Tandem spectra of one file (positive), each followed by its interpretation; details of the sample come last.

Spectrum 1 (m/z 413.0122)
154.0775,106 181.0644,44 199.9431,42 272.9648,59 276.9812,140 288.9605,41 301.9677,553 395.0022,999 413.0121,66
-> Unassigned. RT = 3.4 min

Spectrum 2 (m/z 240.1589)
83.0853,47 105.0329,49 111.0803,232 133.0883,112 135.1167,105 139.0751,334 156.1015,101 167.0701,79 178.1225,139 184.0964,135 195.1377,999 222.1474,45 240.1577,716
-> No annotation. RT = 3.1 min

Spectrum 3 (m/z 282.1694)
131.0703,307 [C6H11O3+] 132.0807,48 [C9H10N+] 133.0885,347 134.0965,126 [C9H12N+] 149.0600,51 [C9H9O2+] 160.1121,197 [C11H14N+] 178.1226,999 [C11H16NO+] 282.1693,329 [C15H24NO4+ (precursor)]
-> The ion is C15H24NO4+. (p = 1.00). RT = 2.7 min

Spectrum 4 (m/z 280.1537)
113.0596,353 [C6H9O2+] 172.1119,160 [C12H14N+] 200.1068,999 [C13H14NO+ (loss of C2H8O3)] 262.1433,616 [C15H20NO3+ (loss of H2O)] 280.1537,76 [C15H22NO4+ (precursor)]
-> The ion is C15H22NO4+. (p = 1.00). RT = 2.5 min

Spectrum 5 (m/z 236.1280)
113.0597,406 [C6H9O2+] 123.0676,25 134.0600,119 [C8H8NO+] 148.0757,51 [C9H10NO+ (loss of C4H8O2)] 159.0652,21 160.0757,49 [C10H10NO+ (loss of C3H8O2)] 162.0913,96 [C10H12NO+ (loss of C3H6O2)] 172.1119,20 [C12H14N+ (loss of CH2O2 + H2O)] 188.1068,50 [C12H14NO+ (loss of CH4O2)] 190.1226,97 [C12H16NO+ (loss of CH2O2)] 200.1068,69 [C13H14NO+ (loss of 2 H2O)] 218.1176,467 [C13H16NO2+ (loss of H2O)] 236.1281,999 [C13H18NO3+ (precursor)]
-> Likely formula C13H17NO3 ([M+H]+, ion C13H18NO3+). (p = 0.98). RT = 2.3 min

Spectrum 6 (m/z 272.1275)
105.0331,999 [C7H5O+] 132.0803,60 [C9H10N+] 149.0593,590 [C9H9O2+] 150.0908,516 [C9H12NO+] 272.1262,75 [C16H18NO3+ (precursor)]
-> Likely formula C16H17NO3 ([M+H]+, ion C16H18NO3+). (p = 0.99). RT = 3.1 min

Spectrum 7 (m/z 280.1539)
171.1040,53 172.1118,56 [C12H14N+] 176.1068,126 [C11H14NO+] 204.1017,50 [C12H14NO2+ (loss of C3H8O2)] 216.1382,999 [C14H18NO+ (loss of CH2O2 + H2O)] 234.1486,853 [C14H20NO2+ (loss of CH2O2)] 262.1433,265 [C15H20NO3+ (loss of H2O)] 280.1537,648 [C15H22NO4+ (precursor)]
-> The ion is C15H22NO4+. (p = 0.99). RT = 2.6 min

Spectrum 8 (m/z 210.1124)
87.0441,99 [C4H7O2+] 150.0913,256 [C9H12NO+ (loss of C2H4O2)] 168.1019,999 [C9H14NO2+ (loss of C2H2O)] 192.1017,111 [C11H14NO2+ (loss of H2O)] 210.1121,132 [C11H16NO3+ (precursor)]
-> Likely formula C11H15NO3 ([M+H]+, ion C11H16NO3+). (p = 0.88). RT = 2.4 min

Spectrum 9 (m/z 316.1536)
105.0332,126 [C7H5O+] 149.0594,999 [C9H9O2+] 149.0825,55 150.0908,67 [C9H12NO+] 194.1170,261 [C11H16NO2+] 316.1533,98 [C18H22NO4+ (precursor)]
-> The ion is C18H22NO4+. (p = 1.00). RT = 2.9 min

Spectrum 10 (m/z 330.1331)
86.0600,76 [C4H8NO+] 104.0705,799 [C4H10NO2+] 149.0232,128 [C8H5O3+] 167.0338,381 [C8H7O4+] 227.0701,999 [C14H11O3+] 330.1323,61 [C18H20NO5+ (precursor)]
-> Likely formula C18H19NO5 ([M+H]+, ion C18H20NO5+). (p = 0.81). RT = 2.7 min

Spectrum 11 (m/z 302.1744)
164.1069,12 [C10H14NO+] 195.1168,10 [C15H15+] 197.0961,12 [C14H13O+] 209.0959,34 [C15H13O+ (loss of C3H11NO2)] 210.0908,12 213.1145,19 223.1118,53 [C16H15O+ (loss of C2H9NO2)] 224.1067,61 [C15H14NO+ (loss of C3H10O2)] 225.1146,15 226.1225,255 [C15H16NO+ (loss of C3H8O2)] 238.1227,15 [C16H16NO+ (loss of C2H8O2)] 239.1302,91 [C16H17NO+•] 240.1380,50 [C16H18NO+ (loss of C2H6O2)] 251.1303,12 257.1407,111 [C16H19NO2+•] 258.1484,58 [C16H20NO2+ (loss of C2H4O)] 266.1534,29 [C18H20NO+ (loss of 2 H2O)] 284.1639,103 [C18H22NO2+ (loss of H2O)] 302.1743,999 [C18H24NO3+ (precursor)]
-> Likely formula C18H23NO3 ([M+H]+, ion C18H24NO3+). (p = 0.99). RT = 2.8 min

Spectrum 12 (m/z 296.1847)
85.0648,907 [C5H9O+] 113.0596,999 [C6H9O2+] 131.0703,75 [C6H11O3+] 134.0961,96 [C9H12N+] 145.0858,699 [C7H13O3+] 152.1067,99 [C9H14NO+] 278.1746,108 [C16H24NO3+ (loss of H2O)] 296.1856,395 [C16H26NO4+ (precursor)]
-> The ion is C16H26NO4+. (p = 0.91). RT = 3.0 min

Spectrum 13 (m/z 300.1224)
91.0541,70 [C7H7+] 105.0334,957 [C7H5O+] 115.0540,73 [C9H7+] 161.0596,48 [C10H9O2+] 163.0388,45 [C9H7O3+] 187.0387,999 [C11H7O3+] 241.0856,180 [C15H13O3+ (loss of C2H5NO)] 247.0750,54 [C17H11O2+ (loss of 2 H2O + NH3)] 265.0854,307 [C17H13O3+ (loss of H2O + NH3)] 282.1118,754 [C17H16NO3+ (loss of H2O)] 283.0958,542 [C17H15O4+ (loss of NH3)] 300.1222,635 [C17H18NO4+ (precursor)]
-> The ion is C17H18NO4+. (p = 1.00). RT = 2.5 min

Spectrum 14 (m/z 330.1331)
86.0601,60 [C4H8NO+] 86.0964,42 [C5H12N+] 87.0441,166 [C4H7O2+] 104.0705,860 [C4H10NO2+] 120.0807,67 [C8H10N+] 149.0232,130 [C8H5O3+] 167.0338,362 [C8H7O4+] 227.0702,999 [C14H11O3+] 233.1647,46 330.1328,95 [C18H20NO5+ (precursor)]
-> Likely formula C18H19NO5 ([M+H]+, ion C18H20NO5+). (p = 0.81). RT = 2.6 min

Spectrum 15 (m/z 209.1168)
107.0489,120 [C7H7O+] 135.0801,999 [C9H11O+ (loss of C3H6O2)] 209.1169,166 [C12H17O3+ (precursor)]
-> The ion is C12H17O3+. (p = 0.99). RT = 2.9 min

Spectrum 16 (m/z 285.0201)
92.0493,59 [C6H6N+ (*c1ccc(N)cc1)] 108.0443,345 [C6H6NO+] 156.0112,999 [C6H6NO2S+ (*S(=O)(=O)c1ccc(N)cc1)] 285.0201,178 [C10H10ClN4O2S+ (precursor)]
-> Sulfachloropyridazine, C10H9ClN4O2S, [M+H]+, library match (level 2). SMILES Nc1ccc(S(=O)(=O)Nc2ccc(Cl)nn2)cc1. RT = 2.2 min

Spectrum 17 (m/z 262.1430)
102.0913,52 [C5H12NO+] 136.0755,30 [C8H10NO+] 154.0859,56 [C8H12NO2+] 161.0596,220 [C10H9O2+] 173.0959,597 [C12H13O+ (loss of C3H7NO2)] 202.1224,64 [C13H16NO+ (loss of C2H4O2)] 216.1381,62 [C14H18NO+ (loss of CH2O2)] 234.1486,89 [C14H20NO2+ (loss of CO)] 244.1332,58 [C15H18NO2+ (loss of H2O)] 262.1433,999 [C15H20NO3+ (precursor)]
-> Likely formula C15H19NO3 ([M+H]+, ion C15H20NO3+). (p = 0.94). RT = 3.3 min

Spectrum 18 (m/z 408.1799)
105.0333,247 [C7H5O+] 113.0595,73 [C6H9O2+] 120.0806,35 [C8H10N+] 132.0805,15 [C9H10N+] 133.0884,31 146.0962,36 [C10H12N+] 149.0595,68 [C9H9O2+] 164.1068,85 [C10H14NO+] 167.0336,55 [C8H7O4+] 182.1172,52 [C10H16NO2+] 201.0543,12 [C12H9O3+] 227.0699,113 [C14H11O3+] 268.0962,48 [C16H14NO3+] 314.1161,14 [C21H16NO2+ (loss of C3H10O3)] 332.1273,185 [C21H18NO3+ (loss of C3H8O2)] 345.1354,27 [C22H19NO3+•] 346.1433,143 [C22H20NO3+ (loss of C2H6O2)] 363.1461,27 [C22H21NO4+•] 364.1538,42 [C22H22NO4+ (loss of C2H4O)] 372.1589,12 [C24H22NO3+ (loss of 2 H2O)] 390.1693,83 [C24H24NO4+ (loss of H2O)] 408.1799,999 [C24H26NO5+ (precursor)]
-> Likely formula C24H25NO5 ([M+H]+, ion C24H26NO5+). Likely class: Benzene and substituted derivatives. (p = 0.98). RT = 3.3 min

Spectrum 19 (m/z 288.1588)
164.1070,11 [C10H14NO+] 195.0804,11 [C14H11O+ (loss of C3H11NO2)] 199.0985,15 209.0961,37 [C15H13O+ (loss of C2H9NO2)] 210.0912,59 [C14H12NO+ (loss of C3H10O2)] 211.0992,20 212.1069,214 [C14H14NO+ (loss of C3H8O2)] 224.1068,18 [C15H14NO+ (loss of C2H8O2)] 225.1148,102 [C15H15NO+•] 226.1225,54 [C15H16NO+ (loss of C2H6O2)] 227.0702,16 237.1151,13 243.1252,105 [C15H17NO2+•] 244.1330,57 [C15H18NO2+ (loss of C2H4O)] 252.1380,37 [C17H18NO+ (loss of 2 H2O)] 270.1486,92 [C17H20NO2+ (loss of H2O)] 288.1590,999 [C17H22NO3+ (precursor)]
-> Likely formula C17H21NO3 ([M+H]+, ion C17H22NO3+). (p = 0.99). RT = 2.5 min

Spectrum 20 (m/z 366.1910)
81.0700,108 [C6H9+] 86.0964,76 [C5H12N+] 95.0855,88 [C7H11+] 120.0809,137 [C8H10N+] 123.0806,82 [C8H11O+] 134.0963,137 [C9H12N+] 151.0751,67 [C9H11O2+] 151.0991,103 [C9H13NO+•] 152.1068,222 [C9H14NO+] 169.0862,53 [C9H13O3+] 176.1069,107 [C11H14NO+] 188.1064,65 [C12H14NO+] 190.1225,121 [C12H16NO+] 197.0798,45 [C10H13O4+] 200.1070,267 [C13H14NO+] 218.1175,53 [C13H16NO2+] 243.0866,57 [C11H15O6+] 276.1590,257 [C16H22NO3+ (loss of C3H6O3)] 320.1844,56 [C18H26NO4+ (loss of CH2O2)] 348.1807,208 [C19H26NO5+ (loss of H2O)] 348.2177,28 366.1911,999 [C19H28NO6+ (precursor)]
-> Likely formula C19H27NO6 ([M+H]+, ion C19H28NO6+). (p = 0.82). RT = 2.5 min

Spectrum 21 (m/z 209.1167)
107.0489,122 [C7H7O+] 135.0801,999 [C9H11O+ (loss of C3H6O2)] 209.1168,163 [C12H17O3+ (precursor)]
-> The ion is C12H17O3+. (p = 0.99). RT = 3.1 min

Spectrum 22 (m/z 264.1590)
83.0491,110 [C5H7O+] 120.0807,74 [C8H10N+] 132.0805,82 [C9H10N+] 136.0755,132 [C8H10NO+] 144.0806,48 [C10H10N+] 148.0753,89 [C9H10NO+] 150.0910,38 [C9H12NO+] 174.1275,157 [C12H16N+ (loss of C3H6O3)] 202.1224,888 [C13H16NO+ (loss of C2H6O2)] 246.1129,36 246.1483,48 [C15H20NO2+ (loss of H2O)] 246.1845,84 264.1590,999 [C15H22NO3+ (precursor)]
-> The ion is C15H22NO3+. (p = 0.99). RT = 2.9 min

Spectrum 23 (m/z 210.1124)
103.0389,149 [C4H7O3+] 107.0731,55 119.0727,111 [C8H9N+•] 120.0807,477 [C8H10N+ (loss of C3H6O3)] 132.0804,60 [C9H10N+ (loss of C2H6O3)] 134.0964,999 [C9H12N+ (loss of C2H4O3)] 146.0964,170 [C10H12N+ (loss of CH2O2 + H2O)] 150.0907,43 [C9H12NO+ (loss of C2H4O2)] 152.1070,946 [C9H14NO+ (loss of C2H2O2)] 154.1230,56 [C9H16NO+ (loss of C2O2)] 164.1062,117 [C10H14NO+ (loss of CH2O2)] 174.0918,70 [C11H12NO+ (loss of 2 H2O)] 192.1017,671 [C11H14NO2+ (loss of H2O)] 210.1115,575 [C11H16NO3+ (precursor)]
-> Likely formula C11H15NO3 ([M+H]+, ion C11H16NO3+). (p = 0.99). RT = 2.2 min.
Chance of each structure for C11H15NO3 [M+H]+: Cc1ccc(N(CCO)C(=O)CO)cc1 (in silico): 0.06; Cc1cccc(N(CCO)C(=O)CO)c1 (in silico): 0.04; none of these: 0.90

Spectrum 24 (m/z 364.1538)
121.0645,811 [C8H9O+] 138.0910,451 [C8H12NO+] 149.0230,140 [C8H5O3+] 167.0336,386 [C8H7O4+] 227.0699,999 [C14H11O3+] 364.1530,92 [C22H22NO4+ (precursor)]
-> The ion is C22H22NO4+. (p = 0.95). RT = 3.0 min

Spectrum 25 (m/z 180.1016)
107.0729,87 108.0807,72 [C7H10N+ (loss of C3H4O2)] 119.0729,132 [C8H9N+•] 134.0963,999 [C9H12N+ (loss of CH2O2)] 152.1069,755 [C9H14NO+ (loss of CO)] 162.0913,493 [C10H12NO+ (loss of H2O)] 180.1017,140 [C10H14NO2+ (precursor)]
-> Likely formula C10H13NO2 ([M+H]+, ion C10H14NO2+). (p = 0.99). RT = 2.4 min

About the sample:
Organism: Homo sapiens
Acquired on: Q Exactive
Study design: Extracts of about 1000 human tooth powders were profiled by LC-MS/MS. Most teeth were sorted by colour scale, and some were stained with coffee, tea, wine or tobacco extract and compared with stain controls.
Clinical group: no disease reported
Method: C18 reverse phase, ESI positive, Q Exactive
Material: tooth powder
Extract: methanol-water (1:1)
Project: phase2 1000 teeth
Tags: Teeth, Stains
